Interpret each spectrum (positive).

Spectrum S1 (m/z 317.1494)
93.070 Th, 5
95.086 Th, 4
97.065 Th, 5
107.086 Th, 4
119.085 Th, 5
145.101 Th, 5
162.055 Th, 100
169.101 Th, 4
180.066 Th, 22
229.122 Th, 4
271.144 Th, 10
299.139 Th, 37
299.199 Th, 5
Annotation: Likely formula C17H20N2O4 ([M+H]+, ion C17H21N2O4+). Observed at 457 s.
Peaks: m/z 93.070 C7H9+; m/z 95.086 C7H11+; m/z 97.065 C6H9O+; m/z 107.086 C8H11+; m/z 119.085 C9H11+; m/z 145.101 C11H13+; m/z 162.055 C9H8NO2+; m/z 169.101 C13H13+; m/z 180.066 C9H10NO3+; m/z 229.122 C15H17O2+ (C2H4N2O2 lost); m/z 271.144 C16H19N2O2+ (CH2O2 lost); m/z 299.139 C17H19N2O3+ (H2O lost)

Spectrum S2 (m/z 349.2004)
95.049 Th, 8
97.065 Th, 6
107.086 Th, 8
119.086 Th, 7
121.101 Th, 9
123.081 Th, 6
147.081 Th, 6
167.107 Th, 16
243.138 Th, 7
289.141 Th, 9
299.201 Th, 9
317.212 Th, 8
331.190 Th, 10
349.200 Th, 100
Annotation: The ion is C20H29O5+. Observed at 459 s.
Peaks: m/z 95.049 C6H7O+; m/z 97.065 C6H9O+; m/z 107.086 C8H11+; m/z 119.086 C9H11+; m/z 121.101 C9H13+; m/z 123.081 C8H11O+; m/z 147.081 C10H11O+; m/z 167.107 C10H15O2+; m/z 243.138 C16H19O2+; m/z 331.190 C20H27O4+ (H2O lost); m/z 349.200 precursor

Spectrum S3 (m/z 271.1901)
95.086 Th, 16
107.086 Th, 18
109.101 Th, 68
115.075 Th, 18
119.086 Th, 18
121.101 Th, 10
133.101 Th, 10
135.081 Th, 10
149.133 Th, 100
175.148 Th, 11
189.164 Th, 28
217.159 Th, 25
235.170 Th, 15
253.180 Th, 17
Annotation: Likely formula C15H26O4 ([M+H]+, ion C15H27O4+). Observed at 462 s.
Peaks: m/z 95.086 C7H11+; m/z 107.086 C8H11+; m/z 109.101 C8H13+; m/z 115.075 C6H11O2+; m/z 119.086 C9H11+; m/z 121.101 C9H13+; m/z 133.101 C10H13+; m/z 135.081 C9H11O+; m/z 149.133 C11H17+; m/z 175.148 C13H19+ (C2H8O4 lost); m/z 189.164 C14H21+ (CH6O4 lost); m/z 217.159 C15H21O+ (3 H2O lost); m/z 235.170 C15H23O2+ (2 H2O lost); m/z 253.180 C15H25O3+ (H2O lost)

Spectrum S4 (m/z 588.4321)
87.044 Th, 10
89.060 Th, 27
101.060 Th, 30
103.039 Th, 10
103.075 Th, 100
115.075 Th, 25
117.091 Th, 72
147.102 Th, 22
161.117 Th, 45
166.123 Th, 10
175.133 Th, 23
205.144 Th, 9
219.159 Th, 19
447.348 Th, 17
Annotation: Likely formula C28H58O11 ([M+NH4]+, ion C28H62NO11+). Likely class: Organooxygen compounds. Observed at 463 s.
Peaks: m/z 87.044 C4H7O2+; m/z 89.060 C4H9O2+; m/z 101.060 C5H9O2+; m/z 103.039 C4H7O3+; m/z 103.075 C5H11O2+; m/z 115.075 C6H11O2+; m/z 117.091 C6H13O2+; m/z 147.102 C7H15O3+; m/z 161.117 C8H17O3+; m/z 166.123 C10H16NO+; m/z 175.133 C9H19O3+; m/z 205.144 C10H21O4+; m/z 219.159 C11H23O4+

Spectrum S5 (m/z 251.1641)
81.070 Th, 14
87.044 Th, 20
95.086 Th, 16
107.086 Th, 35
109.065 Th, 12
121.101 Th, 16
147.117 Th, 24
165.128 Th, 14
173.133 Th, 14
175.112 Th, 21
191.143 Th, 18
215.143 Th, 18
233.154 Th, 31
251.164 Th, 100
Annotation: Likely formula C15H22O3 ([M+H]+, ion C15H23O3+). Observed at 463 s.
Peaks: m/z 81.070 C6H9+; m/z 87.044 C4H7O2+; m/z 95.086 C7H11+; m/z 107.086 C8H11+; m/z 109.065 C7H9O+; m/z 121.101 C9H13+; m/z 147.117 C11H15+; m/z 165.128 C11H17O+ (C4H6O2 lost); m/z 173.133 C13H17+ (C2H6O3 lost); m/z 175.112 C12H15O+ (C3H8O2 lost); m/z 191.143 C13H19O+ (C2H4O2 lost); m/z 215.143 C15H19O+ (2 H2O lost); m/z 233.154 C15H21O2+ (H2O lost); m/z 251.164 precursor

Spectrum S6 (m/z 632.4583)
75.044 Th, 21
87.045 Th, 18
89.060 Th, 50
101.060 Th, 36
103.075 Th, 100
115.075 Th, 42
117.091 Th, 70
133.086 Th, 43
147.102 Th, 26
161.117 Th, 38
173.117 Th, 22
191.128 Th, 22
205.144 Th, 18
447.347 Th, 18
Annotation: Likely formula C30H62O12 ([M+NH4]+, ion C30H66NO12+). Likely class: Organooxygen compounds. Observed at 463 s.
Peaks: m/z 75.044 C3H7O2+; m/z 87.045 C4H7O2+; m/z 89.060 C4H9O2+; m/z 101.060 C5H9O2+; m/z 103.075 C5H11O2+; m/z 115.075 C6H11O2+; m/z 117.091 C6H13O2+; m/z 133.086 C6H13O3+; m/z 147.102 C7H15O3+; m/z 161.117 C8H17O3+; m/z 173.117 C9H17O3+; m/z 191.128 C9H19O4+; m/z 205.144 C10H21O4+

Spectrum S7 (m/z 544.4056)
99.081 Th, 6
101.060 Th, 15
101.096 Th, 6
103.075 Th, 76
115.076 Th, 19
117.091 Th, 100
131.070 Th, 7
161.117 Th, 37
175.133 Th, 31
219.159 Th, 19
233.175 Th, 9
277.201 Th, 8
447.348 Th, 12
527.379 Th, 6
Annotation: Likely formula C26H54O10 ([M+NH4]+, ion C26H58NO10+). Observed at 464 s.
Chance of each structure for C26H54O10 [M+NH4]+: CC(O)COC(C)COC(C)COC(C)COC(C)COC(C)COC(C)COC(C)COCCO (in silico) (0.15); CCOCC(O)COC(C)COC(C)COC(C)COC(C)COC(C)COC(C)COC(C)CO (0.05); CC(CO)OCC(C)OCC(C)OCC(C)OCC(C)OCC(C)OCC(C)OCC(C)OCCO (in silico) (0.05); none of these (0.75)
Peaks: m/z 99.081 C6H11O+; m/z 101.060 C5H9O2+; m/z 101.096 C6H13O+; m/z 103.075 C5H11O2+; m/z 115.076 C6H11O2+; m/z 117.091 C6H13O2+; m/z 131.070 C6H11O3+; m/z 161.117 C8H17O3+; m/z 175.133 C9H19O3+; m/z 219.159 C11H23O4+; m/z 233.175 C12H25O4+; m/z 277.201 C14H29O5+; m/z 527.379 C26H55O10+ (NH3 lost)

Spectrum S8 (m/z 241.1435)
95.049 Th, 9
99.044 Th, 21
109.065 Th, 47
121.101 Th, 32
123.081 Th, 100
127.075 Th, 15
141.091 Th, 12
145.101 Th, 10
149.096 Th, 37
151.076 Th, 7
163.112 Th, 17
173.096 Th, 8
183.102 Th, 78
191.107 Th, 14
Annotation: The ion is C13H21O4+. Observed at 467 s.
Peaks: m/z 95.049 C6H7O+; m/z 99.044 C5H7O2+; m/z 109.065 C7H9O+; m/z 121.101 C9H13+; m/z 123.081 C8H11O+; m/z 127.075 C7H11O2+; m/z 141.091 C8H13O2+; m/z 145.101 C11H13+ (C2H8O4 lost); m/z 149.096 C10H13O+ (C3H8O3 lost); m/z 151.076 C9H11O2+ (C4H10O2 lost); m/z 163.112 C11H15O+ (C2H6O3 lost); m/z 173.096 C12H13O+ (CH8O3 lost); m/z 183.102 C10H15O3+ (C3H6O lost); m/z 191.107 C12H15O2+ (CH6O2 lost)

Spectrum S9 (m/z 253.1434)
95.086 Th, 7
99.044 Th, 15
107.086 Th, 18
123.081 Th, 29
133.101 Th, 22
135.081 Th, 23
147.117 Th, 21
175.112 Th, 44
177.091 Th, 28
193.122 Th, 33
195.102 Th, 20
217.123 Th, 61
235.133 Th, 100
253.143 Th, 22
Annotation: Likely formula C14H20O4 ([M+H]+, ion C14H21O4+). Observed at 469 s.
Peaks: m/z 95.086 C7H11+; m/z 99.044 C5H7O2+; m/z 107.086 C8H11+; m/z 123.081 C8H11O+; m/z 133.101 C10H13+; m/z 135.081 C9H11O+; m/z 147.117 C11H15+; m/z 175.112 C12H15O+ (C2H6O3 lost); m/z 177.091 C11H13O2+ (C3H8O2 lost); m/z 193.122 C12H17O2+ (C2H4O2 lost); m/z 195.102 C11H15O3+ (C3H6O lost); m/z 217.123 C14H17O2+ (2 H2O lost); m/z 235.133 C14H19O3+ (H2O lost); m/z 253.143 precursor

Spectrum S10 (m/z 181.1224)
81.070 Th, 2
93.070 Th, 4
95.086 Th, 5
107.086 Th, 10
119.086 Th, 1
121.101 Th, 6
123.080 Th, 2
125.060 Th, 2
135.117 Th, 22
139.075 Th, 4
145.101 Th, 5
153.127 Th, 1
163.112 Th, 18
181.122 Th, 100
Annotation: [M+H]+, C11H16O2, CC1(C)CCCC2(C)OC(=O)C=C12, Dihydroactinidiolide [level 2]. Compound class: Organoheterocyclic compounds > Benzofurans. Observed at 470 s.
Peaks: m/z 81.070 C6H9+; m/z 93.070 C7H9+ (C4H8O2 lost); m/z 95.086 C7H11+ (C4H6O2 lost); m/z 107.086 C8H11+ (C3H6O2 lost); m/z 119.086 C9H11+ (C2H6O2 lost); m/z 121.101 C9H13+ (C2H4O2 lost); m/z 123.080 C8H11O+ (C3H6O lost); m/z 125.060 C7H9O2+ (C4H8 lost); m/z 135.117 C10H15+ (CH2O2 lost); m/z 139.075 C8H11O2+ (C3H6 lost); m/z 145.101 C11H13+ (2 H2O lost); m/z 153.127 C10H17O+ (CO lost); m/z 163.112 C11H15O+ (H2O lost); m/z 181.122 precursor

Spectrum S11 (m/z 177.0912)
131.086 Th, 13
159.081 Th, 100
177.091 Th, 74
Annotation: Likely formula C11H12O2 ([M+H]+, ion C11H13O2+). Observed at 473 s.
Peaks: m/z 131.086 C10H11+ (CH2O2 lost); m/z 159.081 C11H11O+ (H2O lost); m/z 177.091 precursor

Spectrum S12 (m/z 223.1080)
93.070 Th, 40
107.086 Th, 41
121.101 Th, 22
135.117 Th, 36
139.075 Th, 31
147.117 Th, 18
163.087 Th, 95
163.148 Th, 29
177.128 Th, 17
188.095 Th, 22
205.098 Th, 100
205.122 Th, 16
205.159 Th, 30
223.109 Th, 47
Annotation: Likely formula C11H14N2O3 ([M+H]+, ion C11H15N2O3+). Observed at 474 s.
Peaks: m/z 93.070 C7H9+; m/z 107.086 C8H11+; m/z 121.101 C9H13+; m/z 135.117 C10H15+ (CN2O3 lost); m/z 139.075 C8H11O2+ (C3H4N2O lost); m/z 163.087 C9H11N2O+ (C2H4O2 lost); m/z 188.095 C11H12N2O+•; m/z 205.098 C11H13N2O2+ (H2O lost); m/z 223.109 precursor

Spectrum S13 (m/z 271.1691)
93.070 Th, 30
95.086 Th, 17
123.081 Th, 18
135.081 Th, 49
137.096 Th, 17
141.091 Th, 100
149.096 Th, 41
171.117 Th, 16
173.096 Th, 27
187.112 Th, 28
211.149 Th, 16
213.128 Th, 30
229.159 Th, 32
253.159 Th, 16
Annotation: The ion is C18H23O2+. Observed at 478 s.
Peaks: m/z 93.070 C7H9+; m/z 95.086 C7H11+; m/z 123.081 C8H11O+; m/z 135.081 C9H11O+; m/z 137.096 C9H13O+; m/z 141.091 C8H13O2+; m/z 149.096 C10H13O+; m/z 171.117 C13H15+; m/z 173.096 C12H13O+ (C6H10O lost); m/z 187.112 C13H15O+ (C5H8O lost); m/z 211.149 C16H19+ (C2H4O2 lost); m/z 213.128 C15H17O+ (C3H6O lost); m/z 229.159 C16H21O+ (C2H2O lost); m/z 253.159 C18H21O+ (H2O lost)

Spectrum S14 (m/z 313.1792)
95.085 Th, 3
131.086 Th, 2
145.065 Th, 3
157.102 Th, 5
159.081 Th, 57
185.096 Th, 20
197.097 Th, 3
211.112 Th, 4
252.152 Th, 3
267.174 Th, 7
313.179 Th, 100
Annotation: The ion is C20H25O3+. Likely class: Prenol lipids. Observed at 483 s.
Peaks: m/z 95.085 C7H11+; m/z 131.086 C10H11+; m/z 145.065 C10H9O+; m/z 157.102 C12H13+; m/z 159.081 C11H11O+; m/z 185.096 C13H13O+; m/z 197.097 C14H13O+; m/z 211.112 C15H15O+; m/z 267.174 C19H23O+ (CH2O2 lost); m/z 313.179 precursor

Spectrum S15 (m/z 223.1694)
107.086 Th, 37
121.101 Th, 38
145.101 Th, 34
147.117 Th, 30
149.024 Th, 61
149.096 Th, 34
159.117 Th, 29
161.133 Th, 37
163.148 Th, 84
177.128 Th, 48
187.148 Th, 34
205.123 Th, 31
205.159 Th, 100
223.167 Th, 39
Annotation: The ion is C14H23O2+. Observed at 484 s.
Peaks: m/z 107.086 C8H11+; m/z 121.101 C9H13+; m/z 145.101 C11H13+ (C3H10O2 lost); m/z 147.117 C11H15+ (C3H8O2 lost); m/z 149.096 C10H13O+ (C4H10O lost); m/z 159.117 C12H15+ (C2H8O2 lost); m/z 161.133 C12H17+ (C2H6O2 lost); m/z 163.148 C12H19+ (C2H4O2 lost); m/z 177.128 C12H17O+ (C2H6O lost); m/z 187.148 C14H19+ (2 H2O lost); m/z 205.159 C14H21O+ (H2O lost); m/z 223.167 precursor

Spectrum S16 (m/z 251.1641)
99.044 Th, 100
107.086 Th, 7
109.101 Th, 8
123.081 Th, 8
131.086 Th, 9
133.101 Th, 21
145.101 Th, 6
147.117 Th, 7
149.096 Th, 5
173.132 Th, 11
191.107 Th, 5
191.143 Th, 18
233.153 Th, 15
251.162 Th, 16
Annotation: Likely formula C15H22O3 ([M+H]+, ion C15H23O3+). Observed at 489 s.
Peaks: m/z 99.044 C5H7O2+; m/z 107.086 C8H11+; m/z 109.101 C8H13+; m/z 123.081 C8H11O+; m/z 131.086 C10H11+; m/z 133.101 C10H13+; m/z 145.101 C11H13+; m/z 147.117 C11H15+; m/z 149.096 C10H13O+; m/z 173.132 C13H17+ (C2H6O3 lost); m/z 191.107 C12H15O2+ (C3H8O lost); m/z 191.143 C13H19O+ (C2H4O2 lost); m/z 233.153 C15H21O2+ (H2O lost); m/z 251.162 precursor

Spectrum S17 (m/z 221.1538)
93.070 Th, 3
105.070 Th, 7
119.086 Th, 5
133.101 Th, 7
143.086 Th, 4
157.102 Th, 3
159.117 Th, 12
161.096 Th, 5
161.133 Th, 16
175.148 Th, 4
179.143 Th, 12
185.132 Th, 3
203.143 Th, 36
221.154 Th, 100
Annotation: The ion is C14H21O2+. Observed at 490 s.
Peaks: m/z 93.070 C7H9+; m/z 105.070 C8H9+; m/z 119.086 C9H11+; m/z 133.101 C10H13+ (C4H8O2 lost); m/z 143.086 C11H11+ (C3H10O2 lost); m/z 157.102 C12H13+ (C2H8O2 lost); m/z 159.117 C12H15+ (C2H6O2 lost); m/z 161.096 C11H13O+ (C3H8O lost); m/z 161.133 C12H17+ (C2H4O2 lost); m/z 175.148 C13H19+ (CH2O2 lost); m/z 179.143 C12H19O+ (C2H2O lost); m/z 185.132 C14H17+ (2 H2O lost); m/z 203.143 C14H19O+ (H2O lost); m/z 221.154 precursor

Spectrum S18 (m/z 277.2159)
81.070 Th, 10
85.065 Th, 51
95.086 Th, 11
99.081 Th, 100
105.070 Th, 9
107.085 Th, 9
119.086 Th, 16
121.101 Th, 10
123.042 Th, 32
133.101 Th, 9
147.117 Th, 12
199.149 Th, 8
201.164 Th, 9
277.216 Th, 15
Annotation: The ion is C18H29O2+. Observed at 492 s.
Peaks: m/z 81.070 C6H9+; m/z 85.065 C5H9O+; m/z 95.086 C7H11+; m/z 99.081 C6H11O+; m/z 105.070 C8H9+; m/z 107.085 C8H11+; m/z 119.086 C9H11+; m/z 121.101 C9H13+; m/z 133.101 C10H13+; m/z 147.117 C11H15+; m/z 199.149 C15H19+ (C3H10O2 lost); m/z 201.164 C15H21+ (C3H8O2 lost); m/z 277.216 precursor

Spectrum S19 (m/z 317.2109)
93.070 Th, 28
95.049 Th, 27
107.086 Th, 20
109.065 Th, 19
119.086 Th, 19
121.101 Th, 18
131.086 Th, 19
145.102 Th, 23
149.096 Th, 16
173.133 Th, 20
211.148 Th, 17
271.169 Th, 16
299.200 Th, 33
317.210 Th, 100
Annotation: The ion is C20H29O3+. Observed at 492 s.
Peaks: m/z 93.070 C7H9+; m/z 95.049 C6H7O+; m/z 107.086 C8H11+; m/z 109.065 C7H9O+; m/z 119.086 C9H11+; m/z 121.101 C9H13+; m/z 131.086 C10H11+; m/z 145.102 C11H13+; m/z 149.096 C10H13O+; m/z 173.133 C13H17+; m/z 211.148 C16H19+; m/z 271.169 C18H23O2+ (C2H6O lost); m/z 299.200 C20H27O2+ (H2O lost); m/z 317.210 precursor

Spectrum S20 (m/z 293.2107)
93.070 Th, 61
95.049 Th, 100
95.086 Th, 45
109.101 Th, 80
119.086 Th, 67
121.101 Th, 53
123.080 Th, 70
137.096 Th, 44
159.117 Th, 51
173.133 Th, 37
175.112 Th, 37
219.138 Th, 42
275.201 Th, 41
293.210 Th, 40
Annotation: The ion is C18H29O3+. Observed at 494 s.
Peaks: m/z 93.070 C7H9+; m/z 95.049 C6H7O+; m/z 95.086 C7H11+; m/z 109.101 C8H13+; m/z 119.086 C9H11+; m/z 121.101 C9H13+; m/z 123.080 C8H11O+; m/z 137.096 C9H13O+; m/z 159.117 C12H15+; m/z 173.133 C13H17+; m/z 175.112 C12H15O+; m/z 219.138 C14H19O2+ (C4H10O lost); m/z 275.201 C18H27O2+ (H2O lost); m/z 293.210 precursor

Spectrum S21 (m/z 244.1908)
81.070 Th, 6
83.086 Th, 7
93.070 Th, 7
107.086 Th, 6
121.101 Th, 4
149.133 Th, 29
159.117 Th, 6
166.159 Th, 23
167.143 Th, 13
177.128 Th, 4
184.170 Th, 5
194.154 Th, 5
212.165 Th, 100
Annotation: Likely formula C13H25NO3 ([M+H]+, ion C13H26NO3+). Likely class: Fatty Acyls. Observed at 495 s.
Peaks: m/z 81.070 C6H9+; m/z 83.086 C6H11+; m/z 93.070 C7H9+; m/z 107.086 C8H11+; m/z 121.101 C9H13+; m/z 149.133 C11H17+ (C2H9NO3 lost); m/z 159.117 C12H15+ (CH11NO3 lost); m/z 166.159 C11H20N+ (C2H6O3 lost); m/z 167.143 C11H19O+ (C2H7NO2 lost); m/z 177.128 C12H17O+ (CH9NO2 lost); m/z 184.170 C11H22NO+ (C2H4O2 lost); m/z 194.154 C12H20NO+ (CH6O2 lost); m/z 212.165 C12H22NO2+ (CH4O lost)

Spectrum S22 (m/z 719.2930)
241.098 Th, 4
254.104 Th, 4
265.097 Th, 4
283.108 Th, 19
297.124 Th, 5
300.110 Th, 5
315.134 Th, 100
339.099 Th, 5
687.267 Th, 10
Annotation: Unassigned. Observed at 496 s.

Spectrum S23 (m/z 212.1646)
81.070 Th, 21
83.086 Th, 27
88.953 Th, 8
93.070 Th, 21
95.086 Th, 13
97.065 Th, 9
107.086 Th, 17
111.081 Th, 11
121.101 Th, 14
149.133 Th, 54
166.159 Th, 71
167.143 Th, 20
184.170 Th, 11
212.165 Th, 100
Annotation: The ion is C12H22NO2+. Observed at 497 s.
Peaks: m/z 81.070 C6H9+; m/z 83.086 C6H11+; m/z 93.070 C7H9+; m/z 95.086 C7H11+; m/z 97.065 C6H9O+; m/z 107.086 C8H11+; m/z 111.081 C7H11O+; m/z 121.101 C9H13+ (C3H9NO2 lost); m/z 149.133 C11H17+ (CH5NO2 lost); m/z 166.159 C11H20N+ (CH2O2 lost); m/z 167.143 C11H19O+ (CH3NO lost); m/z 184.170 C11H22NO+ (CO lost); m/z 212.165 precursor

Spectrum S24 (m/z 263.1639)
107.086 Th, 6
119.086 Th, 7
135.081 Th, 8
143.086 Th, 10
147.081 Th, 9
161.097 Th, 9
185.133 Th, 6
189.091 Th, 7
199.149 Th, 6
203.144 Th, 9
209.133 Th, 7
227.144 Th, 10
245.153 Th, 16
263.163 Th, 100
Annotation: The ion is C16H23O3+. Observed at 499 s.
Peaks: m/z 107.086 C8H11+; m/z 119.086 C9H11+; m/z 135.081 C9H11O+; m/z 143.086 C11H11+; m/z 147.081 C10H11O+; m/z 161.097 C11H13O+; m/z 185.133 C14H17+ (C2H6O3 lost); m/z 189.091 C12H13O2+ (C4H10O lost); m/z 199.149 C15H19+ (CH2O2 + H2O lost); m/z 203.144 C14H19O+ (C2H4O2 lost); m/z 209.133 C16H17+ (3 H2O lost); m/z 227.144 C16H19O+ (2 H2O lost); m/z 245.153 C16H21O2+ (H2O lost); m/z 263.163 precursor

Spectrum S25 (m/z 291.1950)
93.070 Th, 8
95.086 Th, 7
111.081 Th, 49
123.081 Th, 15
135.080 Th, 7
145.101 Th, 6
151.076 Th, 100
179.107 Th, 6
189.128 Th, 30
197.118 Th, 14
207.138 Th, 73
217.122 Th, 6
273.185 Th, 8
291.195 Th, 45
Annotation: The ion is C18H27O3+. Observed at 505 s.
Peaks: m/z 93.070 C7H9+; m/z 95.086 C7H11+; m/z 111.081 C7H11O+; m/z 123.081 C8H11O+; m/z 135.080 C9H11O+; m/z 145.101 C11H13+; m/z 151.076 C9H11O2+; m/z 179.107 C11H15O2+; m/z 189.128 C13H17O+; m/z 197.118 C11H17O3+ (C7H10 lost); m/z 207.138 C13H19O2+ (C5H8O lost); m/z 217.122 C14H17O2+ (C4H10O lost); m/z 273.185 C18H25O2+ (H2O lost); m/z 291.195 precursor

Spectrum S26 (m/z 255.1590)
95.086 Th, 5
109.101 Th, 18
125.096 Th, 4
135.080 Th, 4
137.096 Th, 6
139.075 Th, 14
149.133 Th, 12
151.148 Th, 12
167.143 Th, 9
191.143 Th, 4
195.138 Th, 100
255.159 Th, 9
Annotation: The ion is C14H23O4+. Observed at 506 s.
Peaks: m/z 95.086 C7H11+; m/z 109.101 C8H13+; m/z 125.096 C8H13O+; m/z 135.080 C9H11O+; m/z 137.096 C9H13O+; m/z 139.075 C8H11O2+; m/z 149.133 C11H17+; m/z 151.148 C11H19+; m/z 167.143 C11H19O+ (C3H4O3 lost); m/z 191.143 C13H19O+ (CH2O2 + H2O lost); m/z 195.138 C12H19O2+ (C2H4O2 lost); m/z 255.159 precursor

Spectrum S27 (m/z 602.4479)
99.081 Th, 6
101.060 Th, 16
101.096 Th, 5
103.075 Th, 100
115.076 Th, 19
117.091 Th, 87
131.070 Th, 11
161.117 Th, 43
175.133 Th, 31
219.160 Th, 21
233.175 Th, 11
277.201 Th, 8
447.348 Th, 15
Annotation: Likely formula C29H60O11 ([M+NH4]+, ion C29H64NO11+). Observed at 507 s.
Peaks: m/z 99.081 C6H11O+; m/z 101.060 C5H9O2+; m/z 101.096 C6H13O+; m/z 103.075 C5H11O2+; m/z 115.076 C6H11O2+; m/z 117.091 C6H13O2+; m/z 131.070 C6H11O3+; m/z 161.117 C8H17O3+; m/z 175.133 C9H19O3+; m/z 219.160 C11H23O4+; m/z 233.175 C12H25O4+; m/z 277.201 C14H29O5+

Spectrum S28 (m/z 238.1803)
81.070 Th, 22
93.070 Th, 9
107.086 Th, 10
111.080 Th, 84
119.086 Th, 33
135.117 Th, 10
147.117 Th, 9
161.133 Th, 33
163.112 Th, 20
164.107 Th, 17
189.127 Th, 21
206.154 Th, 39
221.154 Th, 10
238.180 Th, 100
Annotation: The ion is C14H24NO2+. Observed at 509 s.
Peaks: m/z 81.070 C6H9+; m/z 93.070 C7H9+; m/z 107.086 C8H11+; m/z 111.080 C7H11O+; m/z 119.086 C9H11+; m/z 135.117 C10H15+; m/z 147.117 C11H15+ (C3H9NO2 lost); m/z 161.133 C12H17+ (C2H7NO2 lost); m/z 163.112 C11H15O+ (C3H9NO lost); m/z 164.107 C10H14NO+ (C4H10O lost); m/z 189.127 C13H17O+ (CH7NO lost); m/z 206.154 C13H20NO+ (CH4O lost); m/z 221.154 C14H21O2+ (NH3 lost); m/z 238.180 precursor

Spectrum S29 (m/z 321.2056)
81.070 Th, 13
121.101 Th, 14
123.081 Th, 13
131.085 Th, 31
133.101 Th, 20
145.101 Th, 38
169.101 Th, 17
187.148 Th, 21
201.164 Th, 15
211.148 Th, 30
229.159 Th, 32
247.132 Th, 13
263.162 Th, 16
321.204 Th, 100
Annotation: Likely formula C19H28O4 ([M+H]+, ion C19H29O4+). Observed at 514 s.
Peaks: m/z 81.070 C6H9+; m/z 121.101 C9H13+; m/z 123.081 C8H11O+; m/z 131.085 C10H11+; m/z 133.101 C10H13+; m/z 145.101 C11H13+; m/z 169.101 C13H13+; m/z 187.148 C14H19+; m/z 201.164 C15H21+; m/z 211.148 C16H19+; m/z 229.159 C16H21O+ (C3H8O3 lost); m/z 321.204 precursor

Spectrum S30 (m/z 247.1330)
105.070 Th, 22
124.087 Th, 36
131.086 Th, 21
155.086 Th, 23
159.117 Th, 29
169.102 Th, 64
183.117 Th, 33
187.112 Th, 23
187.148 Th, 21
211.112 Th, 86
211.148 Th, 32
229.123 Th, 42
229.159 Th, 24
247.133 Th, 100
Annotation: The ion is C15H19O3+. Observed at 516 s.
Peaks: m/z 105.070 C8H9+; m/z 131.086 C10H11+; m/z 155.086 C12H11+ (C3H8O3 lost); m/z 159.117 C12H15+ (C3H4O3 lost); m/z 169.102 C13H13+ (C2H6O3 lost); m/z 183.117 C14H15+ (CH2O2 + H2O lost); m/z 187.112 C13H15O+ (C2H4O2 lost); m/z 211.112 C15H15O+ (2 H2O lost); m/z 229.123 C15H17O2+ (H2O lost); m/z 247.133 precursor

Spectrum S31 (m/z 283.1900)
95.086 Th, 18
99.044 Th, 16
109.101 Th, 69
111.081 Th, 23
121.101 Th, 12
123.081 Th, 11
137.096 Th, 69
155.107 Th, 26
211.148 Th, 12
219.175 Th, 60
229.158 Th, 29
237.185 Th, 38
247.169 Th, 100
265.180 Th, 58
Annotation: The ion is C16H27O4+. Observed at 519 s.
Peaks: m/z 95.086 C7H11+; m/z 99.044 C5H7O2+; m/z 109.101 C8H13+; m/z 111.081 C7H11O+; m/z 121.101 C9H13+; m/z 123.081 C8H11O+; m/z 137.096 C9H13O+; m/z 155.107 C9H15O2+; m/z 211.148 C16H19+ (H8O4 lost); m/z 219.175 C15H23O+ (CH2O2 + H2O lost); m/z 229.158 C16H21O+ (3 H2O lost); m/z 237.185 C15H25O2+ (CH2O2 lost); m/z 247.169 C16H23O2+ (2 H2O lost); m/z 265.180 C16H25O3+ (H2O lost)

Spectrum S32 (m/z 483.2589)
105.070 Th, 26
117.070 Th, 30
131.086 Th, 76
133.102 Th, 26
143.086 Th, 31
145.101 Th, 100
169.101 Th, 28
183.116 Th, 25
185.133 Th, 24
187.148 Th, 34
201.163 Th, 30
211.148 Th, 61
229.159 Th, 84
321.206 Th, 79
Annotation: The ion is C25H39O9+. Observed at 521 s.
Peaks: m/z 105.070 C8H9+; m/z 117.070 C9H9+; m/z 131.086 C10H11+; m/z 133.102 C10H13+; m/z 143.086 C11H11+; m/z 145.101 C11H13+; m/z 169.101 C13H13+; m/z 183.116 C14H15+; m/z 185.133 C14H17+; m/z 187.148 C14H19+; m/z 201.163 C15H21+; m/z 211.148 C16H19+; m/z 229.159 C16H21O+; m/z 321.206 C19H29O4+

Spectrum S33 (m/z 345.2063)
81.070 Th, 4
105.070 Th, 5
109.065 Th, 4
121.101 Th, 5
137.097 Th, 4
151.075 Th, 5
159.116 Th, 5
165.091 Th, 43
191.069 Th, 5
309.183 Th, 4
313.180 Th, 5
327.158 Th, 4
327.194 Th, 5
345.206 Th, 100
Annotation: The ion is C21H29O4+. Observed at 522 s.
Peaks: m/z 81.070 C6H9+; m/z 105.070 C8H9+; m/z 109.065 C7H9O+; m/z 121.101 C9H13+; m/z 137.097 C9H13O+; m/z 151.075 C9H11O2+; m/z 159.116 C12H15+; m/z 165.091 C10H13O2+; m/z 313.180 C20H25O3+ (CH4O lost); m/z 327.194 C21H27O3+ (H2O lost); m/z 345.206 precursor

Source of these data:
Organism: Pseudo-nitzschia delicatissima
MS platform: Q-Exactive
Preparation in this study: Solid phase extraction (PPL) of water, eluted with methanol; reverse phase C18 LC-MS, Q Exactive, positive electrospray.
Extract: filtered (DOM)
Material: culture dissolved organic matter
Project: Pseudonitzschia Metabolomes
MassIVE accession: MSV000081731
